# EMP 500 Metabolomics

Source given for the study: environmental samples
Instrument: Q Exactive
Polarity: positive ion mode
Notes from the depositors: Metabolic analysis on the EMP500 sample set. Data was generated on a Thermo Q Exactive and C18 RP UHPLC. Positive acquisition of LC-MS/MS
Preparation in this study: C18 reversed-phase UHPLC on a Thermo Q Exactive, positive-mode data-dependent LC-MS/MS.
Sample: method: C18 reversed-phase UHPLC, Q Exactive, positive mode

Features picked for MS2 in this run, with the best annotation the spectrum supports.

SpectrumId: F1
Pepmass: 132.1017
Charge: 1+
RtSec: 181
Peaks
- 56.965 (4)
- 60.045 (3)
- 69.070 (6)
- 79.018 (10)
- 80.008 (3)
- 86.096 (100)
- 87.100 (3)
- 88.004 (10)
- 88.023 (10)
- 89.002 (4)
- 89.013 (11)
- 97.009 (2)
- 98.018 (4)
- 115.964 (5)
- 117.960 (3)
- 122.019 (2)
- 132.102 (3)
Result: Ion C6H14NO2+, likely [M+H]+ of C6H13NO2; structure open. Likely class: Carboxylic acids and derivatives. Confidence 1.00.
Fragment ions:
- 69.070: C5H9+ (CH5NO2 lost)
- 86.096: C5H12N+ (CH2O2 lost)
- 132.102: precursor
Possible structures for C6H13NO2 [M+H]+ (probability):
- Leucine, CC(C)CC(N)C(=O)O, p=0.34
- Isoleucine, CCC(C)C(N)C(=O)O, p=0.09
- not listed, p=0.57

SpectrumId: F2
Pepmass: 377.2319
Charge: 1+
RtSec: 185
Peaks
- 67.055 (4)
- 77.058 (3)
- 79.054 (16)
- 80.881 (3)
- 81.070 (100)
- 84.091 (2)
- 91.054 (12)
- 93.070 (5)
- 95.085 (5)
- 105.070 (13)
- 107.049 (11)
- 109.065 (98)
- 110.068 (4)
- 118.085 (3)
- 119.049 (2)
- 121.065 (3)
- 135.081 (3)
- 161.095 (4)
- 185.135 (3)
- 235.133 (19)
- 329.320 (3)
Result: Composition C22H33O5+; not identified further. Confidence 0.99.
Fragment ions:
- 79.054: C6H7+
- 81.070: C6H9+
- 91.054: C7H7+
- 93.070: C7H9+
- 95.085: C7H11+
- 105.070: C8H9+
- 107.049: C7H7O+
- 109.065: C7H9O+
- 235.133: C14H19O3+

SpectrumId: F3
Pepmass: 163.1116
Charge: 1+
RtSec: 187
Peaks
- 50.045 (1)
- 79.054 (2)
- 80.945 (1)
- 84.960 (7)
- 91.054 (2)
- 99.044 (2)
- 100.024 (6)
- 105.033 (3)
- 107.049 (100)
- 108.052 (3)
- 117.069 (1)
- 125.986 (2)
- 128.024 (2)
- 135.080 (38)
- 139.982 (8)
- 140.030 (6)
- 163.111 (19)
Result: Composition C11H15O+; not identified further. Confidence 1.00.
Fragment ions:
- 107.049: C7H7O+ (C4H8 lost)
- 135.080: C9H11O+ (C2H4 lost)
- 163.111: precursor
Possible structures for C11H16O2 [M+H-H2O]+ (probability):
- 1-(4-ethoxyphenyl)propan-1-ol, CCOc1ccc(C(O)CC)cc1, p=0.18
- not listed, p=0.82

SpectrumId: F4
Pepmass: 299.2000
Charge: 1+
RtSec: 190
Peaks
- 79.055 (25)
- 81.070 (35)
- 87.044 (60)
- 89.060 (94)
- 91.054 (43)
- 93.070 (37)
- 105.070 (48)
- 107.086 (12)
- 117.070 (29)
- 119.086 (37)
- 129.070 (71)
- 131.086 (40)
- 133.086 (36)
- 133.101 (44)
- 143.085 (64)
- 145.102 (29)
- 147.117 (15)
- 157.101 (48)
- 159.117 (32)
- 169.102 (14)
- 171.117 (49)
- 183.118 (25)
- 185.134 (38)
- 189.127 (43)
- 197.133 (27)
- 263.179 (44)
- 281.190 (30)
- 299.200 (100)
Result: Composition C20H27O2+; not identified further. Confidence 1.00.
Fragment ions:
- 79.055: C6H7+
- 81.070: C6H9+
- 87.044: C4H7O2+
- 91.054: C7H7+
- 93.070: C7H9+
- 105.070: C8H9+
- 107.086: C8H11+
- 117.070: C9H9+
- 119.086: C9H11+
- 129.070: C10H9+
- 131.086: C10H11+
- 133.101: C10H13+
- 143.085: C11H11+
- 145.102: C11H13+
- 147.117: C11H15+
- 157.101: C12H13+
- 159.117: C12H15+
- 169.102: C13H13+
- 171.117: C13H15+
- 189.127: C13H17O+
- 197.133: C15H17+
- 263.179: C20H23+ (2 H2O lost)
- 281.190: C20H25O+ (H2O lost)
- 299.200: precursor

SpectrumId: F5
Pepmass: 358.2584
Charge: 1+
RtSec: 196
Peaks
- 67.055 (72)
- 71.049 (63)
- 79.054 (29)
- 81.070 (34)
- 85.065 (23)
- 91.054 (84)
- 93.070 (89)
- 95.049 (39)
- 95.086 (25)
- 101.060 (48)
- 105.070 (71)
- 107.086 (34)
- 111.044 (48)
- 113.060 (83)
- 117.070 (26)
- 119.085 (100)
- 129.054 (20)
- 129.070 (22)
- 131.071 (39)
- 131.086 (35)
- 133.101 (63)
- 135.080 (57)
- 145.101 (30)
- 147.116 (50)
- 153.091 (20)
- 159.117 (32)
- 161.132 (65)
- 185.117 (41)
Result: Ion C19H36NO5+, likely [M+NH4]+ of C19H32O5; structure open. Confidence 0.94.
Fragment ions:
- 67.055: C5H7+
- 71.049: C4H7O+
- 79.054: C6H7+
- 81.070: C6H9+
- 85.065: C5H9O+
- 91.054: C7H7+
- 93.070: C7H9+
- 95.049: C6H7O+
- 95.086: C7H11+
- 101.060: C5H9O2+
- 105.070: C8H9+
- 107.086: C8H11+
- 111.044: C6H7O2+
- 113.060: C6H9O2+
- 117.070: C9H9+
- 119.085: C9H11+
- 129.054: C6H9O3+
- 129.070: C10H9+
- 131.071: C6H11O3+
- 131.086: C10H11+
- 133.101: C10H13+
- 135.080: C9H11O+
- 145.101: C11H13+
- 147.116: C11H15+
- 153.091: C9H13O2+
- 159.117: C12H15+
- 161.132: C12H17+
- 185.117: C10H17O3+

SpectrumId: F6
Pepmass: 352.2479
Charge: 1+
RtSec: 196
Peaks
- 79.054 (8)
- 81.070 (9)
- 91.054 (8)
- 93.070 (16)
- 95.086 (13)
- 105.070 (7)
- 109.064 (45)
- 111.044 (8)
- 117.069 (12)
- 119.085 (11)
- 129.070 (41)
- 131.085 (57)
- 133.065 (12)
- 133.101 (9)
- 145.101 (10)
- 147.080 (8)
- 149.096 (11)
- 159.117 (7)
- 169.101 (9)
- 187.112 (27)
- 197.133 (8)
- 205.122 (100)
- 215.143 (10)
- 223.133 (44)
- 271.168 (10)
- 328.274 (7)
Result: Ion formula probably C20H34NO4+. Confidence 0.90.
Fragment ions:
- 79.054: C6H7+
- 81.070: C6H9+
- 91.054: C7H7+
- 93.070: C7H9+
- 95.086: C7H11+
- 105.070: C8H9+
- 109.064: C7H9O+
- 111.044: C6H7O2+
- 117.069: C9H9+
- 119.085: C9H11+
- 129.070: C10H9+
- 131.085: C10H11+
- 133.065: C9H9O+
- 133.101: C10H13+
- 145.101: C11H13+
- 147.080: C10H11O+
- 149.096: C10H13O+
- 159.117: C12H15+
- 169.101: C13H13+
- 187.112: C13H15O+
- 205.122: C13H17O2+
- 223.133: C13H19O3+
- 271.168: C18H23O2+ (C2H11NO2 lost)

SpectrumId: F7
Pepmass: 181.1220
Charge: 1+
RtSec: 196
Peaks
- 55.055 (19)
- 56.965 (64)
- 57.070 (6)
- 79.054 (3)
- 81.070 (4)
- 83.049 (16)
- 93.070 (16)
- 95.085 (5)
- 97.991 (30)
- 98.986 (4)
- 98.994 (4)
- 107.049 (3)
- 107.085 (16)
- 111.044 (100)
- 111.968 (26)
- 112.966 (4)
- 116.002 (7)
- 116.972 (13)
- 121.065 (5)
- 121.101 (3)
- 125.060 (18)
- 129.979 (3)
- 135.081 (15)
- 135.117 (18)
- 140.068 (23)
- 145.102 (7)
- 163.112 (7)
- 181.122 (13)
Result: Composition C11H17O2+; not identified further. Confidence 1.00.
Fragment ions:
- 55.055: C4H7+
- 57.070: C4H9+
- 81.070: C6H9+
- 83.049: C5H7O+ (C6H10O lost)
- 93.070: C7H9+ (C4H8O2 lost)
- 95.085: C7H11+ (C4H6O2 lost)
- 107.085: C8H11+ (C3H6O2 lost)
- 111.044: C6H7O2+ (C5H10 lost)
- 121.065: C8H9O+ (C3H8O lost)
- 125.060: C7H9O2+ (C4H8 lost)
- 135.081: C9H11O+ (C2H6O lost)
- 135.117: C10H15+ (CH2O2 lost)
- 145.102: C11H13+ (2 H2O lost)
- 163.112: C11H15O+ (H2O lost)
- 181.122: precursor

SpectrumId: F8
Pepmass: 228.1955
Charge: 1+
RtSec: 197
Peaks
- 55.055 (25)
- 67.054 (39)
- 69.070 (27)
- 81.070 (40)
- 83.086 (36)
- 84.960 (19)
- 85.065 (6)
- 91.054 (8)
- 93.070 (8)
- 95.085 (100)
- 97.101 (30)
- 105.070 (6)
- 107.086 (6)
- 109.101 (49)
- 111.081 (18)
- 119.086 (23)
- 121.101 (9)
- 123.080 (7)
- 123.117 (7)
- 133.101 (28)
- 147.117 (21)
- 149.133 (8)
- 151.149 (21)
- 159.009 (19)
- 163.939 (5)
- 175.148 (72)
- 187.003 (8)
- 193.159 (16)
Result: Composition C13H26NO2+; not identified further. Likely class: Fatty Acyls. Confidence 1.00.
Fragment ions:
- 55.055: C4H7+
- 67.054: C5H7+
- 69.070: C5H9+
- 81.070: C6H9+
- 83.086: C6H11+
- 85.065: C5H9O+
- 91.054: C7H7+
- 93.070: C7H9+
- 95.085: C7H11+
- 97.101: C7H13+
- 105.070: C8H9+
- 107.086: C8H11+
- 109.101: C8H13+
- 111.081: C7H11O+
- 119.086: C9H11+
- 121.101: C9H13+
- 123.080: C8H11O+
- 123.117: C9H15+
- 133.101: C10H13+ (C3H13NO2 lost)
- 147.117: C11H15+ (C2H11NO2 lost)
- 149.133: C11H17+ (C2H9NO2 lost)
- 151.149: C11H19+ (C2H7NO2 lost)
- 175.148: C13H19+ (2 H2O + NH3 lost)
- 193.159: C13H21O+ (H2O + NH3 lost)

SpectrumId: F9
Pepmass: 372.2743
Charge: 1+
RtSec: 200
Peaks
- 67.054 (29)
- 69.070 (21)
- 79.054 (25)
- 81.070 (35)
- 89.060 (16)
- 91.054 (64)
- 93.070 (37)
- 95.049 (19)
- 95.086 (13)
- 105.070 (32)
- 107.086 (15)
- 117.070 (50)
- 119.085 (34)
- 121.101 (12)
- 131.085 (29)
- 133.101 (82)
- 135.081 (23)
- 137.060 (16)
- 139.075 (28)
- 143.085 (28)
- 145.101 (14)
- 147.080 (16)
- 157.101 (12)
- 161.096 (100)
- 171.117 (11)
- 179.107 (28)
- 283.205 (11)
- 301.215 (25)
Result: Ion C20H38NO5+, likely [M+NH4]+ of C20H34O5; structure open. Likely class: Fatty Acyls. Confidence 0.93.
Fragment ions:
- 67.054: C5H7+
- 69.070: C5H9+
- 79.054: C6H7+
- 81.070: C6H9+
- 91.054: C7H7+
- 93.070: C7H9+
- 95.049: C6H7O+
- 95.086: C7H11+
- 105.070: C8H9+
- 107.086: C8H11+
- 117.070: C9H9+
- 119.085: C9H11+
- 121.101: C9H13+
- 131.085: C10H11+
- 133.101: C10H13+
- 135.081: C9H11O+
- 137.060: C8H9O2+
- 139.075: C8H11O2+
- 143.085: C11H11+
- 145.101: C11H13+
- 147.080: C10H11O+
- 157.101: C12H13+
- 161.096: C11H13O+
- 171.117: C13H15+
- 179.107: C11H15O2+
- 283.205: C20H27O+ (H11NO4 lost)
- 301.215: C20H29O2+ (H9NO3 lost)
Possible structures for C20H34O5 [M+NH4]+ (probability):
- 13,14-dihydro-15-keto-PGF2alpha (LMFA03010027), CCCCCC(=O)CCC1C(O)CC(O)C1CC=CCCCC(=O)O, p=0.35
- not listed, p=0.65

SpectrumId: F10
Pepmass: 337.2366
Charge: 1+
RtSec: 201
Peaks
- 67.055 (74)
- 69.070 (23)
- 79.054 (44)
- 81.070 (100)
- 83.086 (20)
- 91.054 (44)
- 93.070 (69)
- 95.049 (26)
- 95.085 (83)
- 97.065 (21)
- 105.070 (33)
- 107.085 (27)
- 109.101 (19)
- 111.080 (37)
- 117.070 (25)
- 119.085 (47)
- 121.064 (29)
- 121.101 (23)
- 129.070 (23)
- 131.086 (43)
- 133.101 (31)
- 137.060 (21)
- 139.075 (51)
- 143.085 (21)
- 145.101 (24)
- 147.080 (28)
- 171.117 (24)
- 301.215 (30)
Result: Ion C20H33O4+, likely [M+H]+ of C20H32O4; structure open. Confidence 0.71.
Fragment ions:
- 67.055: C5H7+
- 69.070: C5H9+
- 79.054: C6H7+
- 81.070: C6H9+
- 83.086: C6H11+
- 91.054: C7H7+
- 93.070: C7H9+
- 95.049: C6H7O+
- 95.085: C7H11+
- 97.065: C6H9O+
- 105.070: C8H9+
- 107.085: C8H11+
- 109.101: C8H13+
- 111.080: C7H11O+
- 117.070: C9H9+
- 119.085: C9H11+
- 121.064: C8H9O+
- 121.101: C9H13+
- 129.070: C10H9+
- 131.086: C10H11+
- 133.101: C10H13+
- 137.060: C8H9O2+
- 139.075: C8H11O2+
- 143.085: C11H11+
- 145.101: C11H13+
- 147.080: C10H11O+
- 171.117: C13H15+
- 301.215: C20H29O2+ (2 H2O lost)

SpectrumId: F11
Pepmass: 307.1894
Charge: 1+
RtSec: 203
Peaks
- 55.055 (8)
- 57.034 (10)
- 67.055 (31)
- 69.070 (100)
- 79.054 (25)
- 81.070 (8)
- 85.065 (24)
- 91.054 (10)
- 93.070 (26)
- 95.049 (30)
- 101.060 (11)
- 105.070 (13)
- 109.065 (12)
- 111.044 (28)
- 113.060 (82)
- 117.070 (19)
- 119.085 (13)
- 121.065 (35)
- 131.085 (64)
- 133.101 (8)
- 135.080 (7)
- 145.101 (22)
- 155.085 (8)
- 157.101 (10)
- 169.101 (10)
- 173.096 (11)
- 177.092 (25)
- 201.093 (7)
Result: Composition C18H27O4+; not identified further. Confidence 0.99.
Fragment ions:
- 55.055: C4H7+
- 57.034: C3H5O+
- 67.055: C5H7+
- 69.070: C5H9+
- 79.054: C6H7+
- 81.070: C6H9+
- 85.065: C5H9O+
- 91.054: C7H7+
- 93.070: C7H9+
- 95.049: C6H7O+
- 101.060: C5H9O2+
- 105.070: C8H9+
- 109.065: C7H9O+
- 111.044: C6H7O2+
- 113.060: C6H9O2+
- 117.070: C9H9+
- 119.085: C9H11+
- 121.065: C8H9O+
- 131.085: C10H11+
- 133.101: C10H13+
- 135.080: C9H11O+
- 145.101: C11H13+
- 155.085: C12H11+
- 157.101: C12H13+
- 173.096: C12H13O+
- 177.092: C11H13O2+

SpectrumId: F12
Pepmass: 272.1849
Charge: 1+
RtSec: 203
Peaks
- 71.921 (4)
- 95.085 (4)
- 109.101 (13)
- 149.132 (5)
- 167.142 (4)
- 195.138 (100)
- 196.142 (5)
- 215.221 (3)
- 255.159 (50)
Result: Composition C14H26NO4+; not identified further. Confidence 1.00.
Fragment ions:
- 95.085: C7H11+
- 109.101: C8H13+
- 149.132: C11H17+
- 167.142: C11H19O+
- 195.138: C12H19O2+ (C2H7NO2 lost)
- 255.159: C14H23O4+ (NH3 lost)

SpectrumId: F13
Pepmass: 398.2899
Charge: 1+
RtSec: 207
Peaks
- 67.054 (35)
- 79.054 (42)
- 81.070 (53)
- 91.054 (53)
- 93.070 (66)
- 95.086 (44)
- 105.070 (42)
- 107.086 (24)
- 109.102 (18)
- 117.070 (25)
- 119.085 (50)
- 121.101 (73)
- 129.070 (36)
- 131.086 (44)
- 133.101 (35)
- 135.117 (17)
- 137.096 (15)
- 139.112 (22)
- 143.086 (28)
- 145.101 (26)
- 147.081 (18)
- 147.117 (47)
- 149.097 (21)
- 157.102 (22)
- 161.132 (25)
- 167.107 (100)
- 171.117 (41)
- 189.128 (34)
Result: Ion C22H40NO5+, likely [M+NH4]+ of C22H36O5; structure open. Confidence 0.96.
Fragment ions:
- 67.054: C5H7+
- 79.054: C6H7+
- 81.070: C6H9+
- 91.054: C7H7+
- 93.070: C7H9+
- 95.086: C7H11+
- 105.070: C8H9+
- 107.086: C8H11+
- 109.102: C8H13+
- 117.070: C9H9+
- 119.085: C9H11+
- 121.101: C9H13+
- 129.070: C10H9+
- 131.086: C10H11+
- 133.101: C10H13+
- 135.117: C10H15+
- 137.096: C9H13O+
- 139.112: C9H15O+
- 143.086: C11H11+
- 145.101: C11H13+
- 147.081: C10H11O+
- 147.117: C11H15+
- 149.097: C10H13O+
- 157.102: C12H13+
- 161.132: C12H17+
- 167.107: C10H15O2+
- 171.117: C13H15+
- 189.128: C13H17O+

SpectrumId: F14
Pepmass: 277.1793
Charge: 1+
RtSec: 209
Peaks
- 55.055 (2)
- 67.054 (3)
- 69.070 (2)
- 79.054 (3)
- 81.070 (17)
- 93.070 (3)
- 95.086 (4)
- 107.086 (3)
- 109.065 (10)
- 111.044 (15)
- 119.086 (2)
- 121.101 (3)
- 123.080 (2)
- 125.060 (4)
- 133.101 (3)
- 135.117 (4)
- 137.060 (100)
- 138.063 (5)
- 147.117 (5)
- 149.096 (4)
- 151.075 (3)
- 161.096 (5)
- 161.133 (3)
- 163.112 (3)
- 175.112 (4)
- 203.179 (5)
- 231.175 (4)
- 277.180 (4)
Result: Composition C17H25O3+; not identified further. Confidence 1.00.
Fragment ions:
- 81.070: C6H9+
- 95.086: C7H11+
- 109.065: C7H9O+
- 111.044: C6H7O2+
- 135.117: C10H15+
- 137.060: C8H9O2+
- 147.117: C11H15+
- 161.096: C11H13O+
- 175.112: C12H15O+
- 203.179: C15H23+ (C2H2O3 lost)
- 277.180: precursor

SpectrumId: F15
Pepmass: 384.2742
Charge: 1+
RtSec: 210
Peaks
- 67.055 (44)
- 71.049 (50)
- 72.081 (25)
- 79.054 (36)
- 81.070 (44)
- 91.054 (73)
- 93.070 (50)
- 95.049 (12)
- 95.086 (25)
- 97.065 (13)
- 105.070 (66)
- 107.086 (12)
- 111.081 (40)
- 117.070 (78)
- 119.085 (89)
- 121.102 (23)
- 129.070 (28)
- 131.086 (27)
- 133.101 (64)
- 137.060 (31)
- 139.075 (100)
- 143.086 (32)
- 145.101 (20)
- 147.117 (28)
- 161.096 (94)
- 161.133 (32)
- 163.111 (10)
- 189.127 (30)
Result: Composition C21H38NO5+; not identified further. Confidence 0.99.
Fragment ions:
- 67.055: C5H7+
- 71.049: C4H7O+
- 79.054: C6H7+
- 81.070: C6H9+
- 91.054: C7H7+
- 93.070: C7H9+
- 95.049: C6H7O+
- 95.086: C7H11+
- 97.065: C6H9O+
- 105.070: C8H9+
- 107.086: C8H11+
- 111.081: C7H11O+
- 117.070: C9H9+
- 119.085: C9H11+
- 121.102: C9H13+
- 129.070: C10H9+
- 131.086: C10H11+
- 133.101: C10H13+
- 137.060: C8H9O2+
- 139.075: C8H11O2+
- 143.086: C11H11+
- 145.101: C11H13+
- 147.117: C11H15+
- 161.096: C11H13O+
- 161.133: C12H17+
- 163.111: C11H15O+
- 189.127: C13H17O+

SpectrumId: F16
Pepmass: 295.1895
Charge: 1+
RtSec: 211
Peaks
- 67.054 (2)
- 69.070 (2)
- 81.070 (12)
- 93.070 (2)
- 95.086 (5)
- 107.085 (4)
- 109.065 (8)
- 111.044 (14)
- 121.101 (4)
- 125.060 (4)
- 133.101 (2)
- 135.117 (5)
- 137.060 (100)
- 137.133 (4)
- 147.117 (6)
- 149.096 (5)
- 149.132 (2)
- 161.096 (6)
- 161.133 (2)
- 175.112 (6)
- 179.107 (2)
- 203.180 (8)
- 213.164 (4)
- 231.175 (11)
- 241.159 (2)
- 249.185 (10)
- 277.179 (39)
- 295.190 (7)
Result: Ion C17H27O4+, likely [M+H]+ of C17H26O4; structure open. Confidence 0.85.
Fragment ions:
- 81.070: C6H9+
- 95.086: C7H11+
- 107.085: C8H11+
- 109.065: C7H9O+
- 111.044: C6H7O2+
- 121.101: C9H13+
- 125.060: C7H9O2+
- 135.117: C10H15+
- 137.060: C8H9O2+
- 147.117: C11H15+
- 149.096: C10H13O+
- 161.096: C11H13O+
- 175.112: C12H15O+
- 203.180: C15H23+ (C2H4O4 lost)
- 231.175: C16H23O+ (CH2O2 + H2O lost)
- 249.185: C16H25O2+ (CH2O2 lost)
- 277.179: C17H25O3+ (H2O lost)
- 295.190: precursor

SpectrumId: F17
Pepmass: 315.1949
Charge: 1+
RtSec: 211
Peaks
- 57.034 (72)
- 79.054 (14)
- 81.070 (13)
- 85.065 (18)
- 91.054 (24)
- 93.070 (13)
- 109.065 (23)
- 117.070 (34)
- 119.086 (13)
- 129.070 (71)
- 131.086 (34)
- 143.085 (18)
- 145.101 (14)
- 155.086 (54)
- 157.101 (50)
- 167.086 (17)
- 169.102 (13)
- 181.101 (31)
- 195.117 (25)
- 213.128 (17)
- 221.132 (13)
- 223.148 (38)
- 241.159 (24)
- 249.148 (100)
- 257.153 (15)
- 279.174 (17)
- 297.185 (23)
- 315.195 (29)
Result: Composition C20H27O3+; not identified further. Confidence 1.00.
Fragment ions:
- 57.034: C3H5O+
- 79.054: C6H7+
- 81.070: C6H9+
- 85.065: C5H9O+
- 91.054: C7H7+
- 93.070: C7H9+
- 109.065: C7H9O+
- 117.070: C9H9+
- 119.086: C9H11+
- 129.070: C10H9+
- 131.086: C10H11+
- 143.085: C11H11+
- 145.101: C11H13+
- 155.086: C12H11+
- 157.101: C12H13+
- 167.086: C13H11+
- 169.102: C13H13+
- 181.101: C14H13+
- 195.117: C15H15+
- 213.128: C15H17O+
- 221.132: C17H17+ (C3H10O3 lost)
- 223.148: C17H19+ (C3H8O3 lost)
- 241.159: C17H21O+ (C3H6O2 lost)
- 249.148: C15H21O3+ (C5H6 lost)
- 257.153: C17H21O2+ (C3H6O lost)
- 279.174: C20H23O+ (2 H2O lost)
- 297.185: C20H25O2+ (H2O lost)
- 315.195: precursor

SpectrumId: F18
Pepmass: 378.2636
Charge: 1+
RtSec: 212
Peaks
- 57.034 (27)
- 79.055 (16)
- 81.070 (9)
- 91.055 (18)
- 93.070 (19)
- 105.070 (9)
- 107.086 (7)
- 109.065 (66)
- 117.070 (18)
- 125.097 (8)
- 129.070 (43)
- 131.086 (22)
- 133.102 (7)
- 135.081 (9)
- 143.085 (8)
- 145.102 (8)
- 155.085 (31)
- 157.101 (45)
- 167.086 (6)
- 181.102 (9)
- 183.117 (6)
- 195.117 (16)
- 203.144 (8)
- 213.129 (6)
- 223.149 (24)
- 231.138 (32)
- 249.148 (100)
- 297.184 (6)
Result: Composition C22H36NO4+; not identified further. Confidence 1.00.
Fragment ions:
- 57.034: C3H5O+
- 79.055: C6H7+
- 81.070: C6H9+
- 91.055: C7H7+
- 93.070: C7H9+
- 105.070: C8H9+
- 107.086: C8H11+
- 109.065: C7H9O+
- 117.070: C9H9+
- 125.097: C8H13O+
- 129.070: C10H9+
- 131.086: C10H11+
- 133.102: C10H13+
- 135.081: C9H11O+
- 143.085: C11H11+
- 145.102: C11H13+
- 155.085: C12H11+
- 157.101: C12H13+
- 167.086: C13H11+
- 181.102: C14H13+
- 183.117: C14H15+
- 195.117: C15H15+
- 203.144: C14H19O+
- 231.138: C15H19O2+
- 249.148: C15H21O3+
- 297.184: C20H25O2+ (C2H11NO2 lost)

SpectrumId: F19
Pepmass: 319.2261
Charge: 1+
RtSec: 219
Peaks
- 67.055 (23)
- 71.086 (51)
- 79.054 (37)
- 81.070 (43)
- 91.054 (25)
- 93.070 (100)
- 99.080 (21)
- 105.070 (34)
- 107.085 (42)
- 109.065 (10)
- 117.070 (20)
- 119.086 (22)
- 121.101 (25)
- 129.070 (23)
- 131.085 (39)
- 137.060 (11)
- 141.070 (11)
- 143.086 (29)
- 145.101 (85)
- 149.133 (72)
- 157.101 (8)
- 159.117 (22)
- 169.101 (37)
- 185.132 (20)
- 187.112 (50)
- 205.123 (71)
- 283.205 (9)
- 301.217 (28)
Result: Composition C20H31O3+; not identified further. Confidence 1.00.
Fragment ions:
- 67.055: C5H7+
- 71.086: C5H11+
- 79.054: C6H7+
- 81.070: C6H9+
- 91.054: C7H7+
- 93.070: C7H9+
- 99.080: C6H11O+
- 105.070: C8H9+
- 107.085: C8H11+
- 109.065: C7H9O+
- 117.070: C9H9+
- 119.086: C9H11+
- 121.101: C9H13+
- 129.070: C10H9+
- 131.085: C10H11+
- 137.060: C8H9O2+
- 141.070: C11H9+
- 143.086: C11H11+
- 145.101: C11H13+
- 149.133: C11H17+
- 157.101: C12H13+
- 159.117: C12H15+
- 169.101: C13H13+
- 185.132: C14H17+
- 187.112: C13H15O+
- 205.123: C13H17O2+
- 283.205: C20H27O+ (2 H2O lost)
- 301.217: C20H29O2+ (H2O lost)

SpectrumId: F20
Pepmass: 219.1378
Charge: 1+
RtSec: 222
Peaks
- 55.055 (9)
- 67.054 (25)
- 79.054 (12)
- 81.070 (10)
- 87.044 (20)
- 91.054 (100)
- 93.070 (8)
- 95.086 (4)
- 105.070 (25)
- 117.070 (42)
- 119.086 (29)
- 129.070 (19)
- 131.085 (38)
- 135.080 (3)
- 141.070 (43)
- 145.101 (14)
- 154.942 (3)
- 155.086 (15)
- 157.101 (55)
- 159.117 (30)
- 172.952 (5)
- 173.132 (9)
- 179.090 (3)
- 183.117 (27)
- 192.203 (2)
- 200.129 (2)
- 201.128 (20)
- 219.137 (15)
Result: Composition C14H19O2+; not identified further. Confidence 1.00.
Fragment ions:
- 55.055: C4H7+
- 67.054: C5H7+
- 79.054: C6H7+
- 81.070: C6H9+
- 87.044: C4H7O2+
- 91.054: C7H7+
- 93.070: C7H9+
- 105.070: C8H9+
- 117.070: C9H9+
- 119.086: C9H11+
- 129.070: C10H9+ (C4H10O2 lost)
- 131.085: C10H11+ (C4H8O2 lost)
- 141.070: C11H9+ (C3H10O2 lost)
- 145.101: C11H13+ (C3H6O2 lost)
- 155.086: C12H11+ (C2H8O2 lost)
- 157.101: C12H13+ (C2H6O2 lost)
- 159.117: C12H15+ (C2H4O2 lost)
- 173.132: C13H17+ (CH2O2 lost)
- 183.117: C14H15+ (2 H2O lost)
- 201.128: C14H17O+ (H2O lost)
- 219.137: precursor

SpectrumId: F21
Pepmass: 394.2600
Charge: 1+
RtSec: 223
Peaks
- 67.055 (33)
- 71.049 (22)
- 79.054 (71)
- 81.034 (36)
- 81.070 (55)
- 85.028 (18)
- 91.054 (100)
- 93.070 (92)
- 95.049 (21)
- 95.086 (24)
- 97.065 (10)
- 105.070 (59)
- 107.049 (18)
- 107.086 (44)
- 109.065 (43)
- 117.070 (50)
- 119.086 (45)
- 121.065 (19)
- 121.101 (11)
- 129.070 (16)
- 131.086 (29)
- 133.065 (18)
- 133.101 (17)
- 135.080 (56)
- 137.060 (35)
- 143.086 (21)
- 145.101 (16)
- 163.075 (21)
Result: Ion C22H36NO5+, likely [M+NH4]+ of C22H32O5; structure open. Confidence 0.91.
Fragment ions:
- 67.055: C5H7+
- 71.049: C4H7O+
- 79.054: C6H7+
- 81.034: C5H5O+
- 81.070: C6H9+
- 85.028: C4H5O2+
- 91.054: C7H7+
- 93.070: C7H9+
- 95.049: C6H7O+
- 95.086: C7H11+
- 97.065: C6H9O+
- 105.070: C8H9+
- 107.049: C7H7O+
- 107.086: C8H11+
- 109.065: C7H9O+
- 117.070: C9H9+
- 119.086: C9H11+
- 121.065: C8H9O+
- 121.101: C9H13+
- 129.070: C10H9+
- 131.086: C10H11+
- 133.065: C9H9O+
- 133.101: C10H13+
- 135.080: C9H11O+
- 137.060: C8H9O2+
- 143.086: C11H11+
- 145.101: C11H13+
- 163.075: C10H11O2+

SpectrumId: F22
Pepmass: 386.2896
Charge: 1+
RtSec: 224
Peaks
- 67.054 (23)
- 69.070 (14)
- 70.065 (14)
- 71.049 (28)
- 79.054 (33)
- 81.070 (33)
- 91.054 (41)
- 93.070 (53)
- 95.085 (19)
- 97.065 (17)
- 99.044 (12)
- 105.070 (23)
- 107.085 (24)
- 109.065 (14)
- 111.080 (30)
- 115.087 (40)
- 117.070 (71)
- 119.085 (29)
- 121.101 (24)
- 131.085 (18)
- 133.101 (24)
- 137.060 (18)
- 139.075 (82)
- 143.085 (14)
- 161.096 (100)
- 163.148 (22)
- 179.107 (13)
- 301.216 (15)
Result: Ion C21H40NO5+, likely [M+NH4]+ of C21H36O5; structure open. Likely class: Fatty Acyls. Confidence 0.95.
Fragment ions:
- 67.054: C5H7+
- 69.070: C5H9+
- 71.049: C4H7O+
- 79.054: C6H7+
- 81.070: C6H9+
- 91.054: C7H7+
- 93.070: C7H9+
- 95.085: C7H11+
- 97.065: C6H9O+
- 99.044: C5H7O2+
- 105.070: C8H9+
- 107.085: C8H11+
- 109.065: C7H9O+
- 111.080: C7H11O+
- 117.070: C9H9+
- 119.085: C9H11+
- 121.101: C9H13+
- 131.085: C10H11+
- 133.101: C10H13+
- 137.060: C8H9O2+
- 139.075: C8H11O2+
- 143.085: C11H11+
- 161.096: C11H13O+
- 163.148: C12H19+
- 179.107: C11H15O2+
- 301.216: C20H29O2+ (CH11NO3 lost)
